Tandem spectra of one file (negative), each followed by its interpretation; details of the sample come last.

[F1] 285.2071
very strong (60-100%): [285.2077 [C16H29O4- (precursor)],59.0139 [C2H3O2-]]
strong (25-60%): [267.1967 [C16H27O3- (H2O lost)],231.1356,110.0806,99.8672]
What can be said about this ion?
Composition C16H29O4-; not identified further. Eluted at 11.1 min. CE 30.

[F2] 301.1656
very strong (60-100%): [59.0138 [C2H3O2-]]
strong (25-60%): [87.0088 [C3H3O3-]]
medium (5-25%): [123.1613]
Identity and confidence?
Composition C15H25O6-; not identified further. Eluted at 11.1 min. CE 30.

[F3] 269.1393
very strong (60-100%): [225.1817,130.0193,118.9054,105.0920 [C5H13O2-],73.0296 [C3H5O2-],72.9932 [C2HO3-],59.0140 [C2H3O2-]]
Best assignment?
Composition C14H21O5-; not identified further. Eluted at 11.1 min. CE 30.

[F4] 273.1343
very strong (60-100%): [273.1349 [C13H21O6- (precursor)],213.0778 [C10H13O5- (C3H8O lost)],59.0137 [C2H3O2-]]
strong (25-60%): [87.0089 [C3H3O3-]]
medium (5-25%): [180.1175,169.0876 [C9H13O3-],57.0346 [C3H5O-]]
Best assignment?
Composition C13H21O6-; not identified further. Eluted at 11.1 min. CE 30.

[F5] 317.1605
very strong (60-100%): [59.0138 [C2H3O2-]]
strong (25-60%): [317.1597 [C15H25O7- (precursor)],238.7648,127.0773 [C7H11O2-],113.0612 [C6H9O2-],99.0456 [C5H7O2-],87.0086 [C3H3O3-],73.0295 [C3H5O2-]]
What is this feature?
Composition C15H25O7-; not identified further. Eluted at 11.1 min. CE 30.

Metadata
Organism or sample type: Caenorhabditis elegans
Acquired on: Thermo Orbitrap ID-X Tribrid
Sample: medium: NGM plates with OP50, 51 mM NaCl; genotype: wild type; method: negative mode lipidomics, C18; time: day 1 adult; material: whole worms (day 1 adults); chromatography: Reversed phase; Thermo Accucore Vanquish C18+ UHPLC (100 x 2.1mm, 1.5um)
Data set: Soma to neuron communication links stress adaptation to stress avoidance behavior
